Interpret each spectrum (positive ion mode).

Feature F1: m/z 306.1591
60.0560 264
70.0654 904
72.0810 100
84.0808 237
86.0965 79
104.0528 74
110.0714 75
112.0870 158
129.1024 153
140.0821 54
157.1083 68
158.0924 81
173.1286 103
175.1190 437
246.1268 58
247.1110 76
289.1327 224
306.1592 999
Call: Likely formula C11H23N5O3S ([M+H]+, ion C11H24N5O3S+). Class: Carboxylic acids and derivatives. (p = 0.73). Observed at 18 s.
Peak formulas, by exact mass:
  306.1592 precursor
  289.1327 C11H21N4O3S+
  247.1110 C10H19N2O3S+
  246.1268 C10H20N3O2S+
  175.1190 C6H15N4O2+
  173.1286 C8H17N2O2+
  158.0924 C6H12N3O2+
  157.1083 C6H13N4O+
  140.0821 C6H10N3O+
  129.1024 C6H13N2O+
  112.0870 C5H10N3+
  110.0714 C5H8N3+
  104.0528 C4H10NS+
  86.0965 C5H12N+
  84.0808 C5H10N+
  72.0810 C4H10N+
  70.0654 C4H8N+
Candidates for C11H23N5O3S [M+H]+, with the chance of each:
  Arginylmethionine, CSCCC(NC(=O)C(N)CCCNC(=N)N)C(=O)O, p=0.41
  methionylarginine, CSCCC(N)C(=O)NC(CCCNC(=N)N)C(=O)O, p=0.05
  other, p=0.54

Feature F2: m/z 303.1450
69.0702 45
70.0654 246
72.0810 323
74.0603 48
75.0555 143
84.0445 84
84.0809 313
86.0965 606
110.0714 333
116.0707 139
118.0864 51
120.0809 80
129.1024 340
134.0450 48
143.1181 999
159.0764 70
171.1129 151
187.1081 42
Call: Composition C15H19N4O3+; not identified further. (p = 1.00). Observed at 26 s.
Peak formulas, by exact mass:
  187.1081 C8H15N2O3+
  171.1129 C8H15N2O2+
  159.0764 C6H11N2O3+
  143.1181 C7H15N2O+
  129.1024 C6H13N2O+
  120.0809 C8H10N+
  118.0864 C5H12NO2+
  116.0707 C5H10NO2+
  110.0714 C5H8N3+
  86.0965 C5H12N+
  84.0809 C5H10N+
  84.0445 C4H6NO+
  75.0555 C2H7N2O+
  74.0603 C3H8NO+
  72.0810 C4H10N+
  70.0654 C4H8N+
  69.0702 C5H9+

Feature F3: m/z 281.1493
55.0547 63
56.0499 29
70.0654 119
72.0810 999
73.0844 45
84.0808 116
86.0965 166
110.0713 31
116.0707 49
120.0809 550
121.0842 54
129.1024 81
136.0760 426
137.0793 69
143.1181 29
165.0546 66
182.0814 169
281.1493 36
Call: Likely formula C14H20N2O4 ([M+H]+, ion C14H21N2O4+). Class: Carboxylic acids and derivatives. (p = 0.97). Observed at 37 s.
Peak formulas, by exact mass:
  281.1493 precursor
  182.0814 C9H12NO3+
  165.0546 C9H9O3+
  136.0760 C8H10NO+
  129.1024 C6H13N2O+
  120.0809 C8H10N+
  116.0707 C5H10NO2+
  86.0965 C5H12N+
  84.0808 C5H10N+
  72.0810 C4H10N+
  70.0654 C4H8N+
  55.0547 C4H7+
Candidates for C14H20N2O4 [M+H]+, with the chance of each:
  Val-Tyr, CC(C)C(N)C(=O)NC(Cc1ccc(O)cc1)C(=O)O, p=0.17
  Tyrosyl-Valine, CC(C)C(NC(=O)C(N)Cc1ccc(O)cc1)C(=O)O, p=0.04
  other, p=0.79

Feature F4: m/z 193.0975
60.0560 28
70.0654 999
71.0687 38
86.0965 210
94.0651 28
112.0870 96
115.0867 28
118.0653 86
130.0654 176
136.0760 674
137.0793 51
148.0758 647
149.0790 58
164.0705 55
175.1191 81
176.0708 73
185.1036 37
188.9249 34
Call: Composition C10H13N2O2+; not identified further. (p = 0.97). Observed at 37 s.
Peak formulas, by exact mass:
  176.0708 C10H10NO2+
  164.0705 C9H10NO2+
  148.0758 C9H10NO+
  136.0760 C8H10NO+
  130.0654 C9H8N+
  118.0653 C8H8N+
  70.0654 C4H8N+
Candidates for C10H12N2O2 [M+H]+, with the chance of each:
  N-[2-(3-aminopropanoyl)phenyl]formamide, NCCC(=O)c1ccccc1NC=O, p=0.44
  N-(2-acetylphenyl)-2-aminoacetamide, CC(=O)c1ccccc1NC(=O)CN, p=0.22
  other, p=0.34

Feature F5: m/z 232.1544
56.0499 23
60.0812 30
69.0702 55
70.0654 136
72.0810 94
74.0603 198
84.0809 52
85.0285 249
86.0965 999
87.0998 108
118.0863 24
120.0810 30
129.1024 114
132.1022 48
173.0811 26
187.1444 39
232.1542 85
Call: Composition C11H22NO4+; not identified further. (p = 1.00). Observed at 43 s.
Peak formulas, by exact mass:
  232.1542 precursor
  132.1022 C6H14NO2+
  86.0965 C5H12N+
  85.0285 C4H5O2+
  84.0809 C5H10N+
  74.0603 C3H8NO+
  72.0810 C4H10N+
  70.0654 C4H8N+
  69.0702 C5H9+

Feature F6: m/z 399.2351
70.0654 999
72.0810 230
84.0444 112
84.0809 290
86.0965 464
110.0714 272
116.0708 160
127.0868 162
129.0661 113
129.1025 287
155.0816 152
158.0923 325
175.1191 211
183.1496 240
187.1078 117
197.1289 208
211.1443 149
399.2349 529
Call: [M+H]+ of C17H30N6O5: Pyroglutamylisoleucylarginine, CCC(C)C(NC(=O)C1CCC(=O)N1)C(=O)NC(CCCN=C(N)N)C(=O)O, or an isomer much like it. Class: Polypeptides. (p = 0.91). Observed at 47 s.
Peak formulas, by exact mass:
  399.2349 precursor
  211.1443 C11H19N2O2+
  197.1289 C10H17N2O2+
  187.1078 C8H15N2O3+
  183.1496 C10H19N2O+
  175.1191 C6H15N4O2+
  158.0923 C6H12N3O2+
  155.0816 C7H11N2O2+
  129.1025 C6H13N2O+
  129.0661 C5H9N2O2+
  127.0868 C6H11N2O+
  116.0708 C5H10NO2+
  110.0714 C5H8N3+
  86.0965 C5H12N+
  84.0809 C5H10N+
  84.0444 C4H6NO+
  72.0810 C4H10N+
  70.0654 C4H8N+
Candidates, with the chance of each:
  CC(C)CC(NC(=O)C1CCC(=O)N1)C(=O)NC(CCCN=C(N)N)C(=O)O as [M+H]+, p=0.10
  glutamylleucylarginine, CC(C)CC(NC(=O)C(N)CCC(=O)O)C(=O)NC(CCCN=C(N)N)C(=O)O as [M+H-H2O]+, p=0.04
  Pyroglutamylisoleucylarginine, CCC(C)C(NC(=O)C1CCC(=O)N1)C(=O)NC(CCCN=C(N)N)C(=O)O as [M+H]+, p=0.04
  other, p=0.82

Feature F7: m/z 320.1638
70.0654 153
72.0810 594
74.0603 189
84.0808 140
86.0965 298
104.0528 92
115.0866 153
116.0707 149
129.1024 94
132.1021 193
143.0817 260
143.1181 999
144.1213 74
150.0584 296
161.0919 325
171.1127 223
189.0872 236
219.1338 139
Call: Likely formula C13H25N3O4S ([M+H]+, ion C13H26N3O4S+). (p = 0.99). Observed at 56 s.
Peak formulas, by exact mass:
  219.1338 C9H19N2O4+
  189.0872 C7H13N2O4+
  171.1127 C8H15N2O2+
  161.0919 C6H13N2O3+
  150.0584 C5H12NO2S+
  143.1181 C7H15N2O+
  143.0817 C6H11N2O2+
  132.1021 C6H14NO2+
  129.1024 C6H13N2O+
  116.0707 C5H10NO2+
  115.0866 C5H11N2O+
  104.0528 C4H10NS+
  86.0965 C5H12N+
  84.0808 C5H10N+
  74.0603 C3H8NO+
  72.0810 C4H10N+
  70.0654 C4H8N+

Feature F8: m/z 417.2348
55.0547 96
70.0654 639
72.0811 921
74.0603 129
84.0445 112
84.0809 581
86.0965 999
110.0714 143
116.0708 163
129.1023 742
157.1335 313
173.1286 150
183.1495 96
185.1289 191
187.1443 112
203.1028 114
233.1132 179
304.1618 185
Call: Likely formula C18H32N4O7 ([M+H]+, ion C18H33N4O7+). Class: Polypeptides. (p = 0.95). Observed at 81 s.
Peak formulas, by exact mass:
  233.1132 C9H17N2O5+
  203.1028 C8H15N2O4+
  187.1443 C9H19N2O2+
  185.1289 C9H17N2O2+
  183.1495 C10H19N2O+
  173.1286 C8H17N2O2+
  157.1335 C8H17N2O+
  129.1023 C6H13N2O+
  116.0708 C5H10NO2+
  110.0714 C5H8N3+
  86.0965 C5H12N+
  84.0809 C5H10N+
  84.0445 C4H6NO+
  74.0603 C3H8NO+
  72.0811 C4H10N+
  70.0654 C4H8N+
  55.0547 C4H7+

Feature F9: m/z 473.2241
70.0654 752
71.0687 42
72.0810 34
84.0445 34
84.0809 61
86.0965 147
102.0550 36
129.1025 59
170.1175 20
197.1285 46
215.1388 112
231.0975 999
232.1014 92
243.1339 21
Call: Composition C20H33N4O9+; not identified further. Class: Polypeptides. (p = 1.00). Observed at 84 s.
Peak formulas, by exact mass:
  231.0975 C9H15N2O5+
  215.1388 C10H19N2O3+
  197.1285 C10H17N2O2+
  129.1025 C6H13N2O+
  86.0965 C5H12N+
  84.0809 C5H10N+
  70.0654 C4H8N+

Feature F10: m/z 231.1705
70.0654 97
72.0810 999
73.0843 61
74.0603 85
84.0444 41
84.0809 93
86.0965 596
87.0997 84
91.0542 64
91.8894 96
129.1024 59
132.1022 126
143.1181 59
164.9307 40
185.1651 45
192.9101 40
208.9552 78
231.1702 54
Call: Level 3: C11H22N2O3 | [M+H]+ | ValylIsoleucine or isomer | CCC(C)C(NC(=O)C(N)C(C)C)C(=O)O. Observed at 96 s.
Peak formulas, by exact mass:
  231.1702 precursor
  185.1651 C10H21N2O+
  132.1022 C6H14NO2+
  129.1024 C6H13N2O+
  86.0965 C5H12N+
  84.0809 C5H10N+
  74.0603 C3H8NO+
  72.0810 C4H10N+
  70.0654 C4H8N+

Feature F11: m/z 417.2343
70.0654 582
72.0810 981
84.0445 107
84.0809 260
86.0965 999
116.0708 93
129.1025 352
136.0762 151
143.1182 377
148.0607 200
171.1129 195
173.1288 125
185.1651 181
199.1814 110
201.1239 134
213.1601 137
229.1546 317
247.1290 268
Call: Likely formula C18H32N4O7 ([M+H]+, ion C18H33N4O7+). Class: Polypeptides. (p = 0.95). Observed at 102 s.
Peak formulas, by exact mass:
  247.1290 C10H19N2O5+
  229.1546 C11H21N2O3+
  213.1601 C11H21N2O2+
  201.1239 C9H17N2O3+
  199.1814 C11H23N2O+
  185.1651 C10H21N2O+
  173.1288 C8H17N2O2+
  171.1129 C8H15N2O2+
  148.0607 C5H10NO4+
  143.1182 C7H15N2O+
  136.0762 C8H10NO+
  129.1025 C6H13N2O+
  116.0708 C5H10NO2+
  86.0965 C5H12N+
  84.0809 C5H10N+
  84.0445 C4H6NO+
  72.0810 C4H10N+
  70.0654 C4H8N+

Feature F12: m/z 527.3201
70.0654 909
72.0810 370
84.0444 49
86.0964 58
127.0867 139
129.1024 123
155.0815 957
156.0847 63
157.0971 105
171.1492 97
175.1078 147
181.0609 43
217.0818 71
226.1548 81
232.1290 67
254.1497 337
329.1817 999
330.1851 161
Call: Composition C24H48KN4O6+; not identified further. This ion alone may not settle the call. (p = 0.92). Observed at 135 s.
Peak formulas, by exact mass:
  329.1817 C14H25N4O5+
  254.1497 C12H20N3O3+
  232.1290 C9H18N3O4+
  226.1548 C11H20N3O2+
  217.0818 C8H13N2O5+
  181.0609 C8H9N2O3+
  175.1078 C7H15N2O3+
  171.1492 C9H19N2O+
  157.0971 C7H13N2O2+
  155.0815 C7H11N2O2+
  129.1024 C6H13N2O+
  127.0867 C6H11N2O+
  86.0964 C5H12N+
  84.0444 C4H6NO+
  72.0810 C4H10N+
  70.0654 C4H8N+

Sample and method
Species: Ruminococcus gnavus
Acquired on: Q Exactive
Preparation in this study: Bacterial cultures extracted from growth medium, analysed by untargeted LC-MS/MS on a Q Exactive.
Treatment: bile acids added
Strain: G025152275 | Mediterraneibacter gnavus ATCC 29149
Material: bacterial culture
Time: 72 h
Project: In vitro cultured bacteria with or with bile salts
